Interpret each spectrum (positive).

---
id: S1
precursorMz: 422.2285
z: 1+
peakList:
  120.0809: 1.00
  86.0969: 0.74  # C5H12N+
  233.1647: 0.53  # C14H21N2O+
  162.0760: 0.46  # C6H12NO4+
  102.0553: 0.25  # C4H8NO2+
  261.1596: 0.12  # C15H21N2O2+
  309.1445: 0.06  # C15H21N2O5+
  199.1804: 0.06  # C11H23N2O+
  196.0968: 0.03
  116.0708: 0.03
  84.0449: 0.03
  84.0813: 0.03
  129.1022: 0.03
  180.1018: 0.03
  263.1389: 0.02
  88.0398: 0.02
  136.0756: 0.02
  196.1444: 0.02
Annotation: Ion C21H32N3O6+, likely [M+H]+ of C21H31N3O6; structure open. Retention 5.0 min.

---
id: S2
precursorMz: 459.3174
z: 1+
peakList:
  86.0970: 1.00  # C5H12N+
  187.1441: 0.76  # C9H19N2O2+
  215.1390: 0.65  # C10H19N2O3+
  245.1859: 0.32  # C12H25N2O3+
  176.0918: 0.15  # C7H14NO4+
  243.1339: 0.13  # C11H19N2O4+
  197.1285: 0.12  # C10H17N2O2+
  146.1176: 0.11  # C7H16NO2+
  143.1179: 0.10  # C7H15N2O+
  116.0709: 0.10  # C5H10NO2+
  101.0714: 0.10  # C4H9N2O+
  217.1546: 0.09  # C10H21N2O3+
  84.0450: 0.08  # C4H6NO+
  120.0810: 0.07
  129.1023: 0.06  # C6H13N2O+
  289.1756: 0.05  # C13H25N2O5+
  144.0655: 0.05  # C6H10NO3+
  170.1175: 0.05  # C9H16NO2+
Annotation: Ion C22H43N4O6+, likely [M+H]+ of C22H42N4O6; structure open. Retention 5.0 min.

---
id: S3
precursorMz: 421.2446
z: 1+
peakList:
  180.1019: 1.00  # C10H14NO2+
  196.1445: 0.93  # C10H18N3O+
  120.0810: 0.93
  214.1550: 0.56  # C10H20N3O2+
  197.1285: 0.53  # C10H17N2O2+
  86.0970: 0.43  # C5H12N+
  129.0660: 0.40  # C5H9N2O2+
  224.1393: 0.32  # C11H18N3O2+
  84.0450: 0.22  # C4H6NO+
  83.0610: 0.20  # C4H7N2+
  403.2342: 0.17  # C21H31N4O4+
  242.1498: 0.13  # C11H20N3O3+
  169.1335: 0.13  # C9H17N2O+
  116.0709: 0.07  # C5H10NO2+
  101.0713: 0.07  # C4H9N2O+
  129.1023: 0.06  # C6H13N2O+
  84.0814: 0.06  # C5H10N+
  225.1234: 0.05  # C11H17N2O3+
Annotation: Ion C21H33N4O5+, likely [M+H]+ of C21H32N4O5; structure open. Class: Polypeptides. Retention 5.0 min.
Structure candidates for C21H32N4O5 [M+H]+, most likely first: COC(=O)C(Cc1ccccc1)NC(=O)C(CC(C)C)NC(=O)C(N)CCC(N)=O (in silico), p=0.17 | none of these, p=0.83

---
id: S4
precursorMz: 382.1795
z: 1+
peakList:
  180.1019: 1.00  # C10H14NO2+
  120.0810: 0.87
  127.0867: 0.86  # C6H11N2O+
  175.0900: 0.47  # C7H15N2OS+
  104.0532: 0.17  # C4H10NS+
  203.0848: 0.13
  86.0970: 0.12  # C5H12N+
  338.2052: 0.08
  130.0687: 0.08  # C6H12NS+
  202.0862: 0.06  # C12H12NO2+
  82.0657: 0.06  # C5H8N+
  281.1836: 0.05
  251.1393: 0.05  # C13H19N2O3+
  136.0758: 0.04  # C8H10NO+
  163.0753: 0.04  # C10H11O2+
  84.0814: 0.04
  129.1023: 0.04
  121.0650: 0.03
Annotation: Ion C18H28N3O4S+, likely [M+H]+ of C18H27N3O4S; structure open. Class: Polypeptides. Retention 5.0 min.
Structure candidates for C18H27N3O4S [M+H]+, most likely first: COC(=O)C(Cc1ccccc1)NC(=O)C(CCSC)NC(=O)C(C)N (in silico), p=0.12 | none of these, p=0.88

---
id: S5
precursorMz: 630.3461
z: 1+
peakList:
  141.0658: 1.00  # C6H9N2O2+
  86.0969: 0.80  # C5H12N+
  201.0869: 0.61  # C8H13N2O4+
  173.0920: 0.40  # C7H13N2O3+
  172.0716: 0.31  # C6H10N3O3+
  440.2137: 0.30  # C19H30N5O7+
  485.2353: 0.30  # C20H33N6O8+
  301.1136: 0.27
  241.1544: 0.27  # C12H21N2O3+
  327.1296: 0.23
  372.1511: 0.23  # C14H22N5O7+
  102.0553: 0.23  # C4H8NO2+
  240.1340: 0.21  # C11H18N3O3+
  468.2087: 0.19  # C20H30N5O8+
  127.0503: 0.19  # C5H7N2O2+
  87.0558: 0.18  # C3H7N2O+
  200.1391: 0.18  # C9H18N3O2+
  457.2403: 0.18  # C19H33N6O7+
Annotation: Ion C27H48N7O10+, likely [M+H]+ of C27H47N7O10; structure open. Retention 5.1 min.

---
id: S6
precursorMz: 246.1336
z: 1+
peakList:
  169.0858: 1.00  # C9H13O3+
  109.0651: 0.93  # C7H9O+
  123.0806: 0.17  # C8H11O+
  81.0705: 0.12  # C6H9+
  229.1069: 0.12  # C11H17O5+
  111.0443: 0.07  # C6H7O2+
  193.1222: 0.07
  141.0909: 0.05  # C8H13O2+
  187.0964: 0.05  # C9H15O4+
  135.0804: 0.04  # C9H11O+
  127.0754: 0.04  # C7H11O2+
  123.1169: 0.03
  151.0754: 0.03
  79.0548: 0.02
  211.1326: 0.02
  175.1116: 0.02
  107.0859: 0.02
  183.1379: 0.02
Annotation: Ion C11H20NO5+, likely [M+NH4]+ of C11H16O5; structure open. Retention 5.1 min.

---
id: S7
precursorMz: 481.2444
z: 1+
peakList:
  120.0810: 1.00
  169.0971: 0.83  # C8H13N2O2+
  141.1022: 0.67  # C7H13N2O+
  313.1544: 0.32  # C18H21N2O3+
  316.1654: 0.18  # C17H22N3O3+
  86.0970: 0.16  # C5H12N+
  191.1178: 0.15  # C11H15N2O+
  166.0862: 0.13  # C9H12NO2+
  219.1128: 0.08  # C12H15N2O2+
  116.0709: 0.04  # C5H10NO2+
  84.0813: 0.04
  129.1023: 0.04
  84.0449: 0.04
  215.1388: 0.02
  104.0532: 0.02
  121.0844: 0.02
  102.0554: 0.02
  217.1328: 0.02
Annotation: Ion C26H33N4O5+, likely [M+H]+ of C26H32N4O5; structure open. Class: Polypeptides. Retention 5.2 min.
Structure candidates for C26H32N4O5 [M+H]+, most likely first: CC(NC(=O)C1CCCN1)C(=O)NC(Cc1ccccc1)C(=O)NC(Cc1ccccc1)C(=O)O (in silico), p=0.22 | none of these, p=0.78

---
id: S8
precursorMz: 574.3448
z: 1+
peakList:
  86.0970: 1.00  # C5H12N+
  187.1441: 0.57  # C9H19N2O2+
  229.1546: 0.50  # C11H21N2O3+
  215.1390: 0.47  # C10H19N2O3+
  211.1441: 0.46  # C11H19N2O2+
  340.1867: 0.39  # C16H26N3O5+
  116.0709: 0.36  # C5H10NO2+
  322.1759: 0.23  # C16H24N3O4+
  197.1285: 0.22  # C10H17N2O2+
  84.0449: 0.22  # C4H6NO+
  239.1389: 0.22  # C12H19N2O3+
  358.1973: 0.21  # C16H28N3O6+
  257.1495: 0.21  # C12H21N2O4+
  120.0810: 0.16
  225.1231: 0.13  # C11H17N2O3+
  176.0918: 0.12  # C7H14NO4+
  102.0553: 0.12  # C4H8NO2+
  201.1234: 0.12  # C9H17N2O3+
Annotation: Ion C26H48N5O9+, likely [M+H]+ of C26H47N5O9; structure open. Retention 5.2 min.

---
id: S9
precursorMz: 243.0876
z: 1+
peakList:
  243.0874: 1.00  # precursor
  172.0868: 0.18  # C10H10N3+
  216.0766: 0.17  # C11H10N3O2+
  200.0816: 0.03  # C11H10N3O+
  198.0659: 0.03  # C11H8N3O+
  218.0923: 0.01
  174.1025: 0.01
  190.0971: 0.01
  145.0758: 0.01
  170.0710: 0.01
Annotation: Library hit: lumichrome; C12H10N4O2; [M+H]+; Cc1cc2nc3[nH]c(=O)[nH]c(=O)c3nc2cc1C. Compound class: Organoheterocyclic compounds / Pteridines and derivatives. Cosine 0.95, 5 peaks. Retention 5.2 min.

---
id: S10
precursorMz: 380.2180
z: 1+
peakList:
  173.1285: 1.00  # C8H17N2O2+
  180.1019: 0.75  # C10H14NO2+
  120.0810: 0.69
  86.0970: 0.38  # C5H12N+
  201.1234: 0.13  # C9H17N2O3+
  91.0547: 0.11  # C7H7+
  362.1967: 0.09
  128.1071: 0.09  # C7H14NO+
  268.1694: 0.08  # C18H22NO+
  87.0558: 0.08  # C3H7N2O+
  150.0913: 0.08  # C9H12NO+
  286.1800: 0.04  # C18H24NO2+
  158.0964: 0.04  # C11H12N+
  344.1859: 0.04
  121.0650: 0.04
  116.0709: 0.04
  105.0704: 0.03
  84.0450: 0.03
Annotation: Ion C19H30N3O5+, likely [M+H]+ of C19H29N3O5; structure open. Class: Polypeptides. Retention 5.2 min.

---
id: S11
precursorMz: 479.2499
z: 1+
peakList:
  120.0810: 1.00
  215.1390: 0.59  # C10H19N2O3+
  86.0970: 0.53  # C5H12N+
  237.1232: 0.29  # C12H17N2O3+
  243.1336: 0.18  # C11H19N2O4+
  170.1175: 0.09  # C9H16NO2+
  180.1019: 0.08  # C10H14NO2+
  201.1234: 0.08  # C9H17N2O3+
  102.0554: 0.08  # C4H8NO2+
  84.0814: 0.07  # C5H10N+
  116.0709: 0.07  # C5H10NO2+
  143.1179: 0.07  # C7H15N2O+
  129.1023: 0.06  # C6H13N2O+
  84.0450: 0.06  # C4H6NO+
  146.1176: 0.06  # C7H16NO2+
  183.1128: 0.05  # C9H15N2O2+
  171.1128: 0.04  # C8H15N2O2+
  136.0757: 0.04
Annotation: Ion C23H35N4O7+, likely [M+H]+ of C23H34N4O7; structure open. Retention 5.2 min.

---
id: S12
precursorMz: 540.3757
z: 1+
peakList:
  197.1285: 1.00  # C10H17N2O2+
  169.1335: 0.82  # C9H17N2O+
  86.0970: 0.69  # C5H12N+
  104.0532: 0.50
  120.0810: 0.32
  296.1968: 0.31  # C15H26N3O3+
  310.2125: 0.27  # C16H28N3O3+
  540.3729: 0.27  # precursor
  180.1019: 0.25  # C10H14NO2+
  185.1649: 0.17  # C10H21N2O+
  290.1170: 0.16  # C19H16NO2+
  116.0709: 0.16  # C5H10NO2+
  409.2809: 0.15  # C21H37N4O4+
  129.1024: 0.13  # C6H13N2O+
  84.0814: 0.13  # C5H10N+
  213.1598: 0.12  # C11H21N2O2+
  211.1441: 0.12  # C11H19N2O2+
  84.0450: 0.12  # C4H6NO+
Annotation: Ion C27H50N5O6+, likely [M+H]+ of C27H49N5O6; structure open. Class: Polypeptides. Retention 5.2 min.

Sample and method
Study organism: Lingulodinium
Instrument: Q Exactive
Sample: method: positive mode; material: seawater dissolved organic matter (PPL extracted); setting: coastal pier, red tide bloom
Study: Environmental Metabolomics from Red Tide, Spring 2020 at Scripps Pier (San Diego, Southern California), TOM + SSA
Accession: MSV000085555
